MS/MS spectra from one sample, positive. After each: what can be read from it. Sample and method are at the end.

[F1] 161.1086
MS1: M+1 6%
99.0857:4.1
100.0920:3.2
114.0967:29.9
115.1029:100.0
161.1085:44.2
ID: No annotation. RT 9.6 min. Collision energy 30.

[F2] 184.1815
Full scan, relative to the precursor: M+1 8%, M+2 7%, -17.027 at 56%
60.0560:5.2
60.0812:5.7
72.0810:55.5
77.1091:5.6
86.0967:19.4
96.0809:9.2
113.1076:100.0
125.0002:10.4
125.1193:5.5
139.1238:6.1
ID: The ion is C10H22N3+. Estimated probability 1.00. RT 9.7 min. Collision energy 30.
Peak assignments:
  60.0812 C3H10N+ (C7H12N2 lost)
  72.0810 C4H10N+ (C6H12N2 lost)
  86.0967 C5H12N+ (C5H10N2 lost)
  96.0809 C6H10N+ (C4H12N2 lost)
  113.1076 C6H13N2+ (C4H9N lost)
  139.1238 C8H15N2+ (C2H7N lost)

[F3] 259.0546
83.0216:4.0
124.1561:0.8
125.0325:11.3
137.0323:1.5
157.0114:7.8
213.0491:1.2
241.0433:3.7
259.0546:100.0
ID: Likely formula C7H12N2O7 ([M+Na]+, ion C7H12N2NaO7+). Class: Organooxygen compounds. Estimated probability 0.98. RT 9.7 min. Collision energy 30.
Peak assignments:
  125.0325 C3H6N2NaO2+ (C4H6O5 lost)
  137.0323 C4H6N2NaO2+ (C3H6O5 lost)
  157.0114 C4H6NaO5+ (C3H6N2O2 lost)
  213.0491 C6H10N2NaO5+ (CH2O2 lost)
  241.0433 C7H10N2NaO6+ (H2O lost)
  259.0546 C7H12N2NaO7+ precursor
Candidates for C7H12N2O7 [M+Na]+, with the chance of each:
  NC(=O)NC(C=O)C(O)C(O)C(O)C(=O)O (in silico), p=11%
  other, p=89%

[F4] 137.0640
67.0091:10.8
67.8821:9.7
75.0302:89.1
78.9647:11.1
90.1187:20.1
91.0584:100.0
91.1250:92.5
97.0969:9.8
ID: Unknown. RT 9.7 min. Collision energy 30.

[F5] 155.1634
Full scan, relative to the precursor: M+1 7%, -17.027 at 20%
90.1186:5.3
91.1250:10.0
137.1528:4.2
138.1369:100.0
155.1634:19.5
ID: No annotation. RT 9.7 min. Collision energy 30.

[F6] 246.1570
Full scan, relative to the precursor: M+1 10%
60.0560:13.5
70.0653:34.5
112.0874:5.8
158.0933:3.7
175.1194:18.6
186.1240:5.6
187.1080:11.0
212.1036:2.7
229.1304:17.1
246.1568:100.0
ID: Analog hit: 2-(2-amino-5-carbamimidamidopentanamido)-3-methylpentanoic acid | CCC(C)C(NC(=O)C(N)CCCN=C(N)N)C(=O)O | [M+H]+ | delta -42.0470 | -C3H6. That gives C9H19N5O3 ([M+H]+). RT 9.7 min. Collision energy 30.
Peak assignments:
  70.0653 C4H8N+ (C5H12N4O3 lost)
  112.0874 C5H10N3+ (C4H10N2O3 lost)
  158.0933 C6H12N3O2+ (C3H8N2O lost)
  175.1194 C6H15N4O2+ (C3H5NO lost)
  186.1240 C8H16N3O2+ (CH4N2O lost)
  187.1080 C8H15N2O3+ (CH5N3 lost)
  229.1304 C9H17N4O3+ (NH3 lost)
  246.1568 C9H20N5O3+ precursor

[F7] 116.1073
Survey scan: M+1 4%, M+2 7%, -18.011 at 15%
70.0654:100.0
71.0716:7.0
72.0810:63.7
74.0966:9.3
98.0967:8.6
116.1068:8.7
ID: The ion is C6H14NO+. Estimated probability 1.00. RT 9.7 min. Collision energy 30.
Peak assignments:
  70.0654 C4H8N+ (C2H6O lost)
  72.0810 C4H10N+ (C2H4O lost)
  74.0966 C4H12N+ (C2H2O lost)
  98.0967 C6H12N+ (H2O lost)
  116.1068 C6H14NO+ precursor

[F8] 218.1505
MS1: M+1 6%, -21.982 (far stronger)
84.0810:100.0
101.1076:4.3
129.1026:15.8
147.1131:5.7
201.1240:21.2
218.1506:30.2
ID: The ion is C9H20N3O3+. Class: Carboxylic acids and derivatives. Estimated probability 1.00. RT 9.7 min. Collision energy 30.
Peak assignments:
  84.0810 C5H10N+ (C4H10N2O3 lost)
  101.1076 C5H13N2+ (C4H7NO3 lost)
  129.1026 C6H13N2O+ (C3H7NO2 lost)
  147.1131 C6H15N2O2+ (C3H5NO lost)
  201.1240 C9H17N2O3+ (NH3 lost)
  218.1506 C9H20N3O3+ precursor

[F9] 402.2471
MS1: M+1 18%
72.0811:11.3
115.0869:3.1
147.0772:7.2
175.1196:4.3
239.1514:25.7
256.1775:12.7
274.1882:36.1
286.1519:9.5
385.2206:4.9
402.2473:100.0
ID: Likely formula C16H31N7O5 ([M+H]+, ion C16H32N7O5+). Class: Polypeptides. Estimated probability 1.00. RT 9.8 min. Collision energy 30.
Peak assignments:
  72.0811 C4H10N+
  115.0869 C5H11N2O+
  147.0772 C5H11N2O3+
  175.1196 C6H15N4O2+
  239.1514 C11H19N4O2+ (C5H13N3O3 lost)
  256.1775 C11H22N5O2+ (C5H10N2O3 lost)
  274.1882 C11H24N5O3+ (C5H8N2O2 lost)
  286.1519 C11H20N5O4+ (C5H12N2O lost)
  385.2206 C16H29N6O5+ (NH3 lost)
  402.2473 C16H32N7O5+ precursor
Candidates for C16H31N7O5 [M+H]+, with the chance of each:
  Val-Arg-Gln, CC(C)C(N)C(=O)NC(CCCN=C(N)N)C(=O)NC(CCC(N)=O)C(=O)O, p=46%
  other, p=54%

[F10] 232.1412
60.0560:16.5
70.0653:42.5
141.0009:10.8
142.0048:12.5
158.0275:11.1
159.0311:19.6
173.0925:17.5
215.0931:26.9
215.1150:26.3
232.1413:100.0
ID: Likely formula C8H17N5O3 ([M+H]+, ion C8H18N5O3+). Class: Carboxylic acids and derivatives. Estimated probability 0.98. RT 9.9 min. Collision energy 30.
Peak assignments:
  70.0653 C4H8N+ (C4H10N4O3 lost)
  173.0925 C7H13N2O3+ (CH5N3 lost)
  215.1150 C8H15N4O3+ (NH3 lost)
  232.1413 C8H18N5O3+ precursor
Candidates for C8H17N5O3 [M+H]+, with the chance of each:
  Arginylglycine, N=C(N)NCCCC(N)C(=O)NCC(=O)O, p=24%
  Gly-Arg, N=C(N)NCCCC(NC(=O)CN)C(=O)O, p=9%
  other, p=67%

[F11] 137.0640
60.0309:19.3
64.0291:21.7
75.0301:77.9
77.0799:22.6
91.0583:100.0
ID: No annotation. RT 9.9 min. Collision energy 30.

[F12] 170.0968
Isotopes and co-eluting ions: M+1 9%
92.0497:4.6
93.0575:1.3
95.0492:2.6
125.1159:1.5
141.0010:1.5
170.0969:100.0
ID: The ion is C12H12N+. Class: Benzene and substituted derivatives. Estimated probability 1.00. RT 10.0 min. Collision energy 30.
Peak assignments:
  92.0497 C6H6N+ (C6H6 lost)
  93.0575 C6H7N+•
  170.0969 C12H12N+ precursor

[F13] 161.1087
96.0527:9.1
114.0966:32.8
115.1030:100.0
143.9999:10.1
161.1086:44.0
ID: Unassigned. RT 10.0 min. Collision energy 30.

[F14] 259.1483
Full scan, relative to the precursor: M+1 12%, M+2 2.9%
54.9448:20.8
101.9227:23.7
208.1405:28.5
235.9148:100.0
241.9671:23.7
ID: No annotation. RT 10.1 min. Collision energy 30.

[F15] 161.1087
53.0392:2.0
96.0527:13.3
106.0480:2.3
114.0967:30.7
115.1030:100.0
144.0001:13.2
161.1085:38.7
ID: Unassigned. RT 10.1 min. Collision energy 30.

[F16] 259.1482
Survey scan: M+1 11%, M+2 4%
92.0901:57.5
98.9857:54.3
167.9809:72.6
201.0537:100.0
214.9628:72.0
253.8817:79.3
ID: Not annotated. RT 10.6 min. Collision energy 30.

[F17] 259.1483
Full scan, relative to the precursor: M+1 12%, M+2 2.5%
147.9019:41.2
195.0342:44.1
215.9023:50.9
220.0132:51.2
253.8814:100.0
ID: No annotation. RT 10.7 min. Collision energy 30.

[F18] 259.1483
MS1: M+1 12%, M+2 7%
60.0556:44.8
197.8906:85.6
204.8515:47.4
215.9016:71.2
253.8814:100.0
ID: Unknown. RT 10.9 min. Collision energy 30.

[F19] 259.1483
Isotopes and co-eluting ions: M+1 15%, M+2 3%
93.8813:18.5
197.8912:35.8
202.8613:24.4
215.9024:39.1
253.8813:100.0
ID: Unknown. RT 11.2 min. Collision energy 30.

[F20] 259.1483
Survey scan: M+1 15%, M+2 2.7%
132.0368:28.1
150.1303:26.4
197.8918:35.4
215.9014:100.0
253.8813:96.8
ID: Not annotated. RT 11.2 min. Collision energy 30.

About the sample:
Species: Homo sapiens
Mass spectrometer: Thermo Q Exactive Plus Orbitrap
Study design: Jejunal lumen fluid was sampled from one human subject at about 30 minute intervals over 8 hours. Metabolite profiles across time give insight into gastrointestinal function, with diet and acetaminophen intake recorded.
Method: HILIC, positive mode
Material: jejunum lumen supernatant
Time: time point 2
Sample: factor: Time point 2
Dataset: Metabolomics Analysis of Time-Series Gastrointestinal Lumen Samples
